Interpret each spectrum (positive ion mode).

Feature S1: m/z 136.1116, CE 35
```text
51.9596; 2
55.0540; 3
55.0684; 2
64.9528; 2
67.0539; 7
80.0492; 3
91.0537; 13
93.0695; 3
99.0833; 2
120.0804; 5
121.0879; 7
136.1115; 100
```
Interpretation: Ion formula C9H14N+; adduct and structure open. Elutes at 3.1 min.
Peaks:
  m/z 55.0540 C4H7+ (C5H7N lost)
  m/z 67.0539 C5H7+ (C4H7N lost)
  m/z 80.0492 C5H6N+ (C4H8 lost)
  m/z 91.0537 C7H7+ (C2H7N lost)
  m/z 93.0695 C7H9+ (C2H5N lost)
  m/z 120.0804 C8H10N+ (CH4 lost)
  m/z 121.0879 C8H11N+•
  m/z 136.1115 C9H14N+ precursor

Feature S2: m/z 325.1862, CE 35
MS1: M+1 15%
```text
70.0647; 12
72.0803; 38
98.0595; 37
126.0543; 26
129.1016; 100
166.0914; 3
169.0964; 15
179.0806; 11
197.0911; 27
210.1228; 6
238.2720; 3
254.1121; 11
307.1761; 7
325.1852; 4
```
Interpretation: Likely formula C15H24N4O4 ([M+H]+, ion C15H25N4O4+). Likely class: Carboxylic acids and derivatives. Elutes at 3.1 min.
Peaks:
  m/z 70.0647 C4H8N+
  m/z 72.0803 C4H10N+
  m/z 98.0595 C5H8NO+
  m/z 126.0543 C6H8NO2+
  m/z 129.1016 C6H13N2O+
  m/z 169.0964 C8H13N2O2+
  m/z 179.0806 C9H11N2O2+
  m/z 197.0911 C9H13N2O3+
  m/z 210.1228 C10H16N3O2+
  m/z 254.1121 C11H16N3O4+ (C4H9N lost)
  m/z 325.1852 C15H25N4O4+ precursor
Possible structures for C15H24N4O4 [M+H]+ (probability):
  CC(NC(=O)C1CCCN1C=O)C(=O)NCC(=O)N1CCCC1 (in silico) (16%)
  none of these (84%)

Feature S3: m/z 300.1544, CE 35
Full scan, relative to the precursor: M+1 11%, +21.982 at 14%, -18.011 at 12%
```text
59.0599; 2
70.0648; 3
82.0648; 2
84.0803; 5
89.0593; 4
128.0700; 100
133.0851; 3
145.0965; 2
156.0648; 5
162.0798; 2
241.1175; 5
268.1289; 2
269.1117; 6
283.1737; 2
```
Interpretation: Likely formula C13H21N3O5 ([M+H]+, ion C13H22N3O5+). Likely class: Carboxylic acids and derivatives. Elutes at 3.1 min.
Peaks:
  m/z 84.0803 C5H10N+
  m/z 89.0593 C4H9O2+
  m/z 128.0700 C6H10NO2+
  m/z 156.0648 C7H10NO3+
  m/z 241.1175 C11H17N2O4+ (C2H5NO lost)
  m/z 269.1117 C12H17N2O5+ (CH5N lost)

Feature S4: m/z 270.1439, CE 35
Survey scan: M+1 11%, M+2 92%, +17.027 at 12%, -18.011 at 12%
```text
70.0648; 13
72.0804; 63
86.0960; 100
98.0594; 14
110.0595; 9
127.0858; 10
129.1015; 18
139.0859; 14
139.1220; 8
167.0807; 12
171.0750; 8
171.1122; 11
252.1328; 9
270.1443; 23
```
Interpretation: Tentative composition C12H20N3O4+. Elutes at 3.1 min.
Peaks:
  m/z 70.0648 C4H8N+
  m/z 72.0804 C4H10N+
  m/z 86.0960 C5H12N+
  m/z 98.0594 C5H8NO+
  m/z 110.0595 C6H8NO+
  m/z 127.0858 C6H11N2O+
  m/z 129.1015 C6H13N2O+
  m/z 139.0859 C7H11N2O+
  m/z 139.1220 C8H15N2+
  m/z 167.0807 C8H11N2O2+
  m/z 171.0750 C7H11N2O3+ (C5H9NO lost)
  m/z 171.1122 C8H15N2O2+ (C4H5NO2 lost)
  m/z 252.1328 C12H18N3O3+ (H2O lost)
  m/z 270.1443 C12H20N3O4+ precursor

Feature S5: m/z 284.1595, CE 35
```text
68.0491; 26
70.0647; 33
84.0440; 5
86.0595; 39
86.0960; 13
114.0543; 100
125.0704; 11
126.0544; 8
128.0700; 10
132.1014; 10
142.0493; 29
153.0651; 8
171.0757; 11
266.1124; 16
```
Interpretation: Ion formula C13H22N3O4+; adduct and structure open. This ion alone may not settle the call. Elutes at 3.1 min.
Peaks:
  m/z 68.0491 C4H6N+
  m/z 70.0647 C4H8N+
  m/z 84.0440 C4H6NO+
  m/z 86.0595 C4H8NO+
  m/z 86.0960 C5H12N+
  m/z 114.0543 C5H8NO2+
  m/z 125.0704 C6H9N2O+
  m/z 126.0544 C6H8NO2+
  m/z 128.0700 C6H10NO2+
  m/z 132.1014 C6H14NO2+
  m/z 142.0493 C6H8NO3+
  m/z 153.0651 C7H9N2O2+
  m/z 171.0757 C7H11N2O3+

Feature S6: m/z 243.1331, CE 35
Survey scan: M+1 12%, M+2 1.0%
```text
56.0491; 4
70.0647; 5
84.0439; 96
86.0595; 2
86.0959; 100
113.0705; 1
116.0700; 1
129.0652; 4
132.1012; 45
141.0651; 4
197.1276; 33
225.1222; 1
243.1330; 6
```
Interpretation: Level 3: related to the [M+H]+ ion of Pyroglutamylvaline, CC(C)C(NC(=O)C1CCC(=O)N1)C(=O)O, with +CH2 (+14.0157 Da). (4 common, 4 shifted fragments) That gives C11H18N2O4 ([M+H]+). Suggests one more CH2 (methylated form or homolog). Treat the relationship as a lead only. Elutes at 3.1 min.
Peaks:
  m/z 56.0491 C3H6N+
  m/z 70.0647 C4H8N+
  m/z 84.0439 C4H6NO+
  m/z 86.0959 C5H12N+
  m/z 116.0700 C5H10NO2+
  m/z 129.0652 C5H9N2O2+
  m/z 132.1012 C6H14NO2+
  m/z 197.1276 C10H17N2O2+ (CH2O2 lost)
  m/z 225.1222 C11H17N2O3+ (H2O lost)
  m/z 243.1330 C11H19N2O4+ precursor

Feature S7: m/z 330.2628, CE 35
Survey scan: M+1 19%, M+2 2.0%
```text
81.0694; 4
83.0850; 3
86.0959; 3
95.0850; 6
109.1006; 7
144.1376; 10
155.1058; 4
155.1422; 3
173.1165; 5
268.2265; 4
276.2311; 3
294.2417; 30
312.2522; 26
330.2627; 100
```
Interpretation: Ion formula C18H36NO4+; adduct and structure open. Elutes at 3.1 min.
Peaks:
  m/z 81.0694 C6H9+
  m/z 83.0850 C6H11+
  m/z 86.0959 C5H12N+
  m/z 95.0850 C7H11+
  m/z 109.1006 C8H13+
  m/z 144.1376 C8H18NO+
  m/z 155.1058 C9H15O2+
  m/z 155.1422 C10H19O+
  m/z 173.1165 C9H17O3+
  m/z 268.2265 C16H30NO2+ (C2H6O2 lost)
  m/z 276.2311 C18H30NO+ (3 H2O lost)
  m/z 294.2417 C18H32NO2+ (2 H2O lost)
  m/z 312.2522 C18H34NO3+ (H2O lost)
  m/z 330.2627 C18H36NO4+ precursor

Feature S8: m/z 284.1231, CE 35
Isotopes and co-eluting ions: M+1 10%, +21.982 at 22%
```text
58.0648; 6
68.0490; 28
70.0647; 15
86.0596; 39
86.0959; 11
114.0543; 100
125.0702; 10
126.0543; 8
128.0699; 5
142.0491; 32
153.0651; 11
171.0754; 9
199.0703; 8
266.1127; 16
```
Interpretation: Ion formula C12H18N3O5+; adduct and structure open. Likely class: Carboxylic acids and derivatives. Elutes at 3.1 min.
Peaks:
  m/z 58.0648 C3H8N+
  m/z 68.0490 C4H6N+
  m/z 70.0647 C4H8N+
  m/z 86.0596 C4H8NO+
  m/z 86.0959 C5H12N+
  m/z 114.0543 C5H8NO2+
  m/z 125.0702 C6H9N2O+
  m/z 126.0543 C6H8NO2+
  m/z 128.0699 C6H10NO2+
  m/z 142.0491 C6H8NO3+
  m/z 153.0651 C7H9N2O2+
  m/z 171.0754 C7H11N2O3+
  m/z 199.0703 C8H11N2O4+ (C4H7NO lost)
  m/z 266.1127 C12H16N3O4+ (H2O lost)

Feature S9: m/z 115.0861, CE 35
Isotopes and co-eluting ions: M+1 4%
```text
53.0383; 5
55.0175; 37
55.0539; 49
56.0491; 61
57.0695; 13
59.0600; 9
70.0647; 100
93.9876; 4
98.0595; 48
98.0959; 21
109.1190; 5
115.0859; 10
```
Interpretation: Likely formula C5H10N2O ([M+H]+, ion C5H11N2O+). Elutes at 3.1 min.
Peaks:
  m/z 53.0383 C4H5+ (CH6N2O lost)
  m/z 55.0175 C3H3O+ (C2H8N2 lost)
  m/z 55.0539 C4H7+ (CH4N2O lost)
  m/z 56.0491 C3H6N+ (C2H5NO lost)
  m/z 57.0695 C4H9+ (CH2N2O lost)
  m/z 59.0600 C2H7N2+ (C3H4O lost)
  m/z 70.0647 C4H8N+ (CH3NO lost)
  m/z 98.0595 C5H8NO+ (NH3 lost)
  m/z 115.0859 C5H11N2O+ precursor
Possible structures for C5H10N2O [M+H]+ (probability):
  6-aminopiperidin-2-one, NC1CCCC(=O)N1 (6%)
  5-(aminomethyl)pyrrolidin-2-one, NCC1CCC(=O)N1 (4%)
  5-aminopiperidin-2-one, NC1CCC(=O)NC1 (4%)
  none of these (86%)

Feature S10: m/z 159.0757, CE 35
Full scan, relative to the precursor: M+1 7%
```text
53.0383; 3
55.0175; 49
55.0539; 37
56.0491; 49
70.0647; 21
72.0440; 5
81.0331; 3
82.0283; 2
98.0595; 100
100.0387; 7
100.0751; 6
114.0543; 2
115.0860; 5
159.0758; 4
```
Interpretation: Ion formula C6H11N2O3+; adduct and structure open. Elutes at 3.2 min.
Peaks:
  m/z 55.0175 C3H3O+
  m/z 55.0539 C4H7+
  m/z 56.0491 C3H6N+
  m/z 70.0647 C4H8N+ (C2H3NO3 lost)
  m/z 72.0440 C3H6NO+ (C3H5NO2 lost)
  m/z 98.0595 C5H8NO+ (CH3NO2 lost)
  m/z 100.0387 C4H6NO2+ (C2H5NO lost)
  m/z 100.0751 C5H10NO+ (CHNO2 lost)
  m/z 115.0860 C5H11N2O+ (CO2 lost)
  m/z 159.0758 C6H11N2O3+ precursor
Possible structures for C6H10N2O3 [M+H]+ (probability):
  (5-oxopyrrolidin-2-yl)methylcarbamic acid, O=C(O)NCC1CCC(=O)N1 (8%)
  3-(2-oxo-1,3-oxazolidin-5-yl)propanamide, NC(=O)CCC1CNC(=O)O1 (5%)
  (6-oxopiperidin-3-yl)carbamic acid, O=C(O)NC1CCC(=O)NC1 (3%)
  none of these (84%)

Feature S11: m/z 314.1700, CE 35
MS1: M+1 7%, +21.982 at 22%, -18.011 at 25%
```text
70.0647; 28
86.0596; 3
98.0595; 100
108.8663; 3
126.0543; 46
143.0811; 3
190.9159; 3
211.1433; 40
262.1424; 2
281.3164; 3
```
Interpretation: Likely formula C14H23N3O5 ([M+H]+, ion C14H24N3O5+). Elutes at 3.2 min.
Peaks:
  m/z 70.0647 C4H8N+
  m/z 98.0595 C5H8NO+
  m/z 126.0543 C6H8NO2+
  m/z 211.1433 C11H19N2O2+
Possible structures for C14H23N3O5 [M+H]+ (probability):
  CC(C)CC(NC(=O)C1CCCN1C=O)C(=O)NCC(=O)O (in silico) (8%)
  CCC(C)C(NC(=O)C1CCCN1C=O)C(=O)NCC(=O)O (in silico) (8%)
  none of these (84%)

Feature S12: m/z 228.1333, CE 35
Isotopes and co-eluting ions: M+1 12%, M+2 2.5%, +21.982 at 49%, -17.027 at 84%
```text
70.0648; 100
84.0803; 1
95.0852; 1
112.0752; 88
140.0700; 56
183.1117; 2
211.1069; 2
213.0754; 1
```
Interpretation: Likely formula C10H17N3O3 ([M+H]+, ion C10H18N3O3+). Likely class: Carboxylic acids and derivatives. Elutes at 3.2 min.
Peaks:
  m/z 70.0648 C4H8N+
  m/z 112.0752 C6H10NO+
  m/z 140.0700 C7H10NO2+ (C3H8N2O lost)
Possible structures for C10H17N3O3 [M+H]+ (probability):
  CC(=O)N1CCCC1C(=O)NC(C)C(N)=O (in silico) (16%)
  none of these (84%)

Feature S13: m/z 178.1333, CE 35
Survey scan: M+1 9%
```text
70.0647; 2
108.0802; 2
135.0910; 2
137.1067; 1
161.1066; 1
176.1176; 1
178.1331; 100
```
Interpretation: Ion formula C10H16N3+; adduct and structure open. Elutes at 3.2 min.
Peaks:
  m/z 70.0647 C4H8N+
  m/z 108.0802 C7H10N+ (C3H6N2 lost)
  m/z 135.0910 C8H11N2+ (C2H5N lost)
  m/z 137.1067 C8H13N2+ (C2H3N lost)
  m/z 161.1066 C10H13N2+ (NH3 lost)
  m/z 178.1331 C10H16N3+ precursor

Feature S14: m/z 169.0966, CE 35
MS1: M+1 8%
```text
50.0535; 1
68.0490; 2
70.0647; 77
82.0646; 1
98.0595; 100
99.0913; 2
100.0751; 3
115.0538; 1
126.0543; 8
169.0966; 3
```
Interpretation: Ion formula C8H13N2O2+; adduct and structure open. Elutes at 3.3 min.
Peaks:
  m/z 70.0647 C4H8N+ (C4H5NO2 lost)
  m/z 98.0595 C5H8NO+ (C3H5NO lost)
  m/z 126.0543 C6H8NO2+ (C2H5N lost)
  m/z 169.0966 C8H13N2O2+ precursor

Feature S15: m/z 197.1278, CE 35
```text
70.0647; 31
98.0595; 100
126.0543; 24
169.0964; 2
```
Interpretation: Ion formula C10H17N2O2+; adduct and structure open. Likely class: Carboxylic acids and derivatives. Elutes at 3.3 min.
Peaks:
  m/z 70.0647 C4H8N+
  m/z 98.0595 C5H8NO+ (C5H9NO lost)
  m/z 126.0543 C6H8NO2+ (C4H9N lost)
Possible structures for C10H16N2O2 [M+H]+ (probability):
  2-(pyrrolidine-1-carbonyl)pyrrolidine-1-carbaldehyde, O=CN1CCCC1C(=O)N1CCCC1 (14%)
  1-(2-oxo-2-pyrrolidin-1-ylethyl)pyrrolidin-2-one, O=C(CN1CCCC1=O)N1CCCC1 (3%)
  none of these (83%)

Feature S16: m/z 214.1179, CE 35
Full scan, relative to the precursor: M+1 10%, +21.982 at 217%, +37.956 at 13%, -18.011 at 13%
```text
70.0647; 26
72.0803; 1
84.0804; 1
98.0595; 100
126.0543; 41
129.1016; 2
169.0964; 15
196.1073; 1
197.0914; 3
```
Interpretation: Likely formula C9H15N3O3 ([M+H]+, ion C9H16N3O3+). Likely class: Carboxylic acids and derivatives. Elutes at 3.3 min.
Peaks:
  m/z 70.0647 C4H8N+
  m/z 98.0595 C5H8NO+
  m/z 126.0543 C6H8NO2+ (C3H8N2O lost)
  m/z 169.0964 C8H13N2O2+ (CH3NO lost)
Possible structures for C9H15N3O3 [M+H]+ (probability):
  CC(NC(=O)C1CCCN1C=O)C(N)=O (in silico) (13%)
  2-[[2-(2-oxopyrrolidin-1-yl)acetyl]amino]propanamide, CC(NC(=O)CN1CCCC1=O)C(N)=O (8%)
  none of these (79%)

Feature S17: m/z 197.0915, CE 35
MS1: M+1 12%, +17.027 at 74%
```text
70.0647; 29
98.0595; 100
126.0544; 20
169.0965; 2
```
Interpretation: Ion formula C9H13N2O3+; adduct and structure open. Elutes at 3.3 min.
Peaks:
  m/z 70.0647 C4H8N+
  m/z 98.0595 C5H8NO+ (C4H5NO2 lost)
  m/z 126.0544 C6H8NO2+ (C3H5NO lost)
Possible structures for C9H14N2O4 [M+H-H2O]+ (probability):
  2-[[2-(2-oxopyrrolidin-1-yl)acetyl]amino]propanoic acid, CC(NC(=O)CN1CCCC1=O)C(=O)O (23%)
  none of these (77%)

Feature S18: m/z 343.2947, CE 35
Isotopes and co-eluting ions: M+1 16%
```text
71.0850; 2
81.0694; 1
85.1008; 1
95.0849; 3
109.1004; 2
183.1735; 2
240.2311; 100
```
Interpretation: Lauramidopropyl betaine, C19H39N2O3, [M]+, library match (level 2). SMILES CCCCCCCCCCCC(=O)NCCC[N+](C)(C)CC(=O)O Chain, branch and double-bond positions are not determined. Compound class: Organic acids and derivatives > Carboxylic acids and derivatives. Elutes at 3.3 min.
Peaks:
  m/z 71.0850 C5H11+
  m/z 85.1008 C6H13+
  m/z 95.0849 C7H11+
  m/z 109.1004 C8H13+
  m/z 240.2311 C15H30NO+

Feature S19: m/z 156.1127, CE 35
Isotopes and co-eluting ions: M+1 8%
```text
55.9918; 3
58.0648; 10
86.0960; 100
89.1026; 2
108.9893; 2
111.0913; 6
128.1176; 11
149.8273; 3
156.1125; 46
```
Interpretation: Likely formula C7H13N3O ([M+H]+, ion C7H14N3O+). Elutes at 3.3 min.
Peaks:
  m/z 58.0648 C3H8N+ (C4H6N2O lost)
  m/z 86.0960 C5H12N+ (C2H2N2O lost)
  m/z 111.0913 C6H11N2+ (CH3NO lost)
  m/z 128.1176 C6H14N3+ (CO lost)
  m/z 156.1125 C7H14N3O+ precursor
Possible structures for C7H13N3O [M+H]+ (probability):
  2-amino-4-butan-2-yl-1,4-dihydroimidazol-5-one, CCC(C)C1N=C(N)NC1=O (12%)
  none of these (88%)

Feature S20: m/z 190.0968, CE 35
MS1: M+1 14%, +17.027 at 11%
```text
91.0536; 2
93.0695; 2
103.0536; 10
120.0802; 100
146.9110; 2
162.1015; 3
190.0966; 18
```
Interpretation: Likely formula C10H11N3O ([M+H]+, ion C10H12N3O+). Elutes at 3.3 min.
Peaks:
  m/z 103.0536 C8H7+ (C2H5N3O lost)
  m/z 120.0802 C8H10N+ (C2H2N2O lost)
  m/z 190.0966 C10H12N3O+ precursor
Possible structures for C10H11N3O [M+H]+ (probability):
  2-amino-4-benzyl-1,4-dihydroimidazol-5-one, NC1=NC(Cc2ccccc2)C(=O)N1 (13%)
  none of these (87%)

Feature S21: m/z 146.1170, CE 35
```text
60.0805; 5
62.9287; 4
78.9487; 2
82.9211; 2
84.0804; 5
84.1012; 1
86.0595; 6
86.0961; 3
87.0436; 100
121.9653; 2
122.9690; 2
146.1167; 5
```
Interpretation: Ion formula C7H16NO2+; adduct and structure open. Likely class: Carboxylic acids and derivatives. Elutes at 3.3 min.
Peaks:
  m/z 60.0805 C3H10N+ (C4H6O2 lost)
  m/z 84.0804 C5H10N+ (C2H6O2 lost)
  m/z 86.0595 C4H8NO+ (C3H8O lost)
  m/z 87.0436 C4H7O2+ (C3H9N lost)
  m/z 146.1167 C7H16NO2+ precursor

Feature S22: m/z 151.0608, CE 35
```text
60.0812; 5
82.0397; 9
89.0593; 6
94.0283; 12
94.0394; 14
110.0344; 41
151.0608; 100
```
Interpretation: Ion formula C6H7N4O+; adduct and structure open. Likely class: Imidazopyrimidines. Elutes at 3.4 min.
Peaks:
  m/z 82.0397 C3H4N3+ (C3H3NO lost)
  m/z 94.0283 C5H4NO+ (CH3N3 lost)
  m/z 94.0394 C4H4N3+ (C2H3NO lost)
  m/z 110.0344 C4H4N3O+ (C2H3N lost)
  m/z 151.0608 C6H7N4O+ precursor

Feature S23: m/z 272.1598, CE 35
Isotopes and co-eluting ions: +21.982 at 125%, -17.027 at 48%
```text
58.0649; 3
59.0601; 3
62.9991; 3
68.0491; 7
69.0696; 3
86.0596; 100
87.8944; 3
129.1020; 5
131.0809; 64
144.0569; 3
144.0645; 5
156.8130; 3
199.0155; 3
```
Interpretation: Likely formula C12H21N3O4 ([M+H]+, ion C12H22N3O4+). Likely class: Carboxylic acids and derivatives. Elutes at 3.4 min.
Peaks:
  m/z 68.0491 C4H6N+
  m/z 86.0596 C4H8NO+
  m/z 129.1020 C6H13N2O+
  m/z 131.0809 C5H11N2O2+
  m/z 144.0645 C6H10NO3+

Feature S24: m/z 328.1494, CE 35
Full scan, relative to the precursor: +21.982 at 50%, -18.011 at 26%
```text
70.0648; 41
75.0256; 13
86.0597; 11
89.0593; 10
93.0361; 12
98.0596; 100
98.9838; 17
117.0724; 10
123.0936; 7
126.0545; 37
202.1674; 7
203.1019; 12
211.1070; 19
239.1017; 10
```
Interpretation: Likely formula C14H21N3O6 ([M+H]+, ion C14H22N3O6+). Elutes at 3.4 min.
Peaks:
  m/z 70.0648 C4H8N+
  m/z 86.0597 C4H8NO+
  m/z 89.0593 C4H9O2+
  m/z 98.0596 C5H8NO+
  m/z 126.0545 C6H8NO2+
  m/z 203.1019 C8H15N2O4+
  m/z 211.1070 C10H15N2O3+
  m/z 239.1017 C11H15N2O4+ (C3H7NO2 lost)
Possible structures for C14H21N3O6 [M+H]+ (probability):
  CC(NC(=O)C1CC(O)CN1C(=O)C1CCCN1C=O)C(=O)O (in silico) (22%)
  none of these (78%)

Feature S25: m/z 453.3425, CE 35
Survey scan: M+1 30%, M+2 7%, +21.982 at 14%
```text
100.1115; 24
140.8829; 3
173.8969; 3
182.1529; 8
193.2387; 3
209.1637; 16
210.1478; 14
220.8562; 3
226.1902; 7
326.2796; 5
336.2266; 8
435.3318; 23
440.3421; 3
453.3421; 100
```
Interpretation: Ion formula C24H45N4O4+; adduct and structure open. Likely class: Lactams. Elutes at 3.4 min.
Peaks:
  m/z 100.1115 C6H14N+
  m/z 182.1529 C11H20NO+
  m/z 209.1637 C12H21N2O+
  m/z 210.1478 C12H20NO2+
  m/z 226.1902 C12H24N3O+
  m/z 336.2266 C18H30N3O3+
  m/z 435.3318 C24H43N4O3+ (H2O lost)
  m/z 453.3421 C24H45N4O4+ precursor

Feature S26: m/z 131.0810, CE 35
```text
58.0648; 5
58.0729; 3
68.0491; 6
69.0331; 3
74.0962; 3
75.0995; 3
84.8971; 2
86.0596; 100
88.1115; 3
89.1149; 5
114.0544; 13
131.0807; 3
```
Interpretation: Likely formula C5H10N2O2 ([M+H]+, ion C5H11N2O2+). Likely class: Carboxylic acids and derivatives. Elutes at 3.5 min.
Peaks:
  m/z 58.0648 C3H8N+ (C2H3NO2 lost)
  m/z 68.0491 C4H6N+ (CH5NO2 lost)
  m/z 86.0596 C4H8NO+ (CH3NO lost)
  m/z 114.0544 C5H8NO2+ (NH3 lost)
  m/z 131.0807 C5H11N2O2+ precursor
Possible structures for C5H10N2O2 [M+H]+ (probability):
  4-hydroxypyrrolidine-2-carboxamide, NC(=O)C1CC(O)CN1 (28%)
  N-(3-hydroxypyrrolidin-2-yl)formamide, O=CNC1NCCC1O (3%)
  none of these (69%)

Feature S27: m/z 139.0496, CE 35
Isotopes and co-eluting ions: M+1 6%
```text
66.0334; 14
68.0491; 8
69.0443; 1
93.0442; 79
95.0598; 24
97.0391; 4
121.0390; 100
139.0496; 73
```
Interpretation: Neutral formula C6H6N2O2 ([M+H]+); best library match Urocanic acid, SMILES O=C(O)C=Cc1cnc[nH]1. No standard was run, so an isomer is possible. Class: Azoles. Elutes at 3.5 min.
Peaks:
  m/z 66.0334 C4H4N+ (C2H3NO2 lost)
  m/z 68.0491 C4H6N+ (C2HNO2 lost)
  m/z 69.0443 C3H5N2+ (C3H2O2 lost)
  m/z 93.0442 C5H5N2+ (CH2O2 lost)
  m/z 95.0598 C5H7N2+ (CO2 lost)
  m/z 97.0391 C4H5N2O+ (C2H2O lost)
  m/z 121.0390 C6H5N2O+ (H2O lost)
  m/z 139.0496 C6H7N2O2+ precursor

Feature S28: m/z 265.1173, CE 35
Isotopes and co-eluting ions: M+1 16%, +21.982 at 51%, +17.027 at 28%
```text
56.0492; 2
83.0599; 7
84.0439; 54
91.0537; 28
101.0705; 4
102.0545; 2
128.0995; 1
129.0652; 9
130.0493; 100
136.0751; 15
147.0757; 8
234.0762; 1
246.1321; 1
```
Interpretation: Level 2: Phenylacetylglutamine | C13H16N2O4 | [M+H]+ | N=C(O)CCC(N=C(O)Cc1ccccc1)C(=O)O Isomers are not excluded. Compound class: Organic acids and derivatives > Carboxylic acids and derivatives. Elutes at 3.5 min.
Peaks:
  m/z 56.0492 C3H6N+
  m/z 83.0599 C4H7N2+
  m/z 84.0439 C4H6NO+
  m/z 91.0537 C7H7+ benzyl/tropylium
  m/z 101.0705 C4H9N2O+
  m/z 102.0545 C4H8NO2+
  m/z 129.0652 C5H9N2O2+
  m/z 130.0493 C5H8NO3+ (piece *C(CCC(=N)O)C(=O)O)
  m/z 136.0751 C8H10NO+ (piece *N=C(O)Cc1ccccc1)
  m/z 147.0757 C5H11N2O3+

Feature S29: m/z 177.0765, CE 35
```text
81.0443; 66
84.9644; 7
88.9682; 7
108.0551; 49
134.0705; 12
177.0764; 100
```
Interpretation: Ion formula C8H9N4O+; adduct and structure open. Elutes at 3.5 min.
Peaks:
  m/z 81.0443 C4H5N2+ (C4H4N2O lost)
  m/z 108.0551 C5H6N3+ (C3H3NO lost)
  m/z 134.0705 C7H8N3+ (HNCO lost)
  m/z 177.0764 C8H9N4O+ precursor

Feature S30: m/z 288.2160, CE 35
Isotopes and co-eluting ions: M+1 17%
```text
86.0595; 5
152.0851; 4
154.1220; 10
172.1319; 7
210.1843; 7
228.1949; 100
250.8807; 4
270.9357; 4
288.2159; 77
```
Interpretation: Ion formula C15H30NO4+; adduct and structure open. Likely class: Fatty Acyls. Elutes at 3.5 min.
Peaks:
  m/z 86.0595 C4H8NO+
  m/z 154.1220 C9H16NO+
  m/z 172.1319 C9H18NO2+
  m/z 210.1843 C13H24NO+ (C2H6O3 lost)
  m/z 228.1949 C13H26NO2+ (C2H4O2 lost)
  m/z 288.2159 C15H30NO4+ precursor

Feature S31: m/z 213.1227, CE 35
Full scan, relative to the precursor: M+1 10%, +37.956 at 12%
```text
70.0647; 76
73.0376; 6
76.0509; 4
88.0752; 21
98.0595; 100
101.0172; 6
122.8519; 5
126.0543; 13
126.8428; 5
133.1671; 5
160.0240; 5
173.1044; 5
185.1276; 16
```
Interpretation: Likely formula C10H16N2O3 ([M+H]+, ion C10H17N2O3+). Likely class: Carboxylic acids and derivatives. Elutes at 3.5 min.
Peaks:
  m/z 70.0647 C4H8N+
  m/z 88.0752 C4H10NO+
  m/z 98.0595 C5H8NO+
  m/z 126.0543 C6H8NO2+ (C4H9NO lost)
  m/z 185.1276 C9H17N2O2+ (CO lost)
Possible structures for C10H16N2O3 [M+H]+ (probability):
  2-(morpholine-4-carbonyl)pyrrolidine-1-carbaldehyde, O=CN1CCCC1C(=O)N1CCOCC1 (31%)
  none of these (69%)

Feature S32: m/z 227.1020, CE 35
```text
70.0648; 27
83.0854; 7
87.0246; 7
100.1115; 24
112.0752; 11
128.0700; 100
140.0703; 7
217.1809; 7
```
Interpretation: Likely formula C10H14N2O4 ([M+H]+, ion C10H15N2O4+). Likely class: Carboxylic acids and derivatives. Elutes at 3.5 min.
Peaks:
  m/z 70.0648 C4H8N+
  m/z 83.0854 C6H11+
  m/z 112.0752 C6H10NO+
  m/z 128.0700 C6H10NO2+ (C4H5NO2 lost)
  m/z 140.0703 C7H10NO2+ (C3H5NO2 lost)

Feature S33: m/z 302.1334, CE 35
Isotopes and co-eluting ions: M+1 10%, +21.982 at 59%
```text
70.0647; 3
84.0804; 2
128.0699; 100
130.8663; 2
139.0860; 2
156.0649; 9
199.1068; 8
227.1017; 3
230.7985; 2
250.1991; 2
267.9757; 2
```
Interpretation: Likely formula C12H19N3O6 ([M+H]+, ion C12H20N3O6+). Elutes at 3.5 min.
Peaks:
  m/z 128.0699 C6H10NO2+
  m/z 156.0649 C7H10NO3+
  m/z 199.1068 C9H15N2O3+
Possible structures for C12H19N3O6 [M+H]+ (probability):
  COC(=O)N1CCCC1C(=O)NC(C)C(=O)NCC(=O)O (in silico) (21%)
  none of these (79%)

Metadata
MS platform: Obitrap ID-X Tribrid
Study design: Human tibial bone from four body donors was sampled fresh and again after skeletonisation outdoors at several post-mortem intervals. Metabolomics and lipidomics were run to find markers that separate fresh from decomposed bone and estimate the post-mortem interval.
Method: HILIC, positive ESI, metabolomics
Run type: pooled QC
Sample metadata: material: Bone
Study: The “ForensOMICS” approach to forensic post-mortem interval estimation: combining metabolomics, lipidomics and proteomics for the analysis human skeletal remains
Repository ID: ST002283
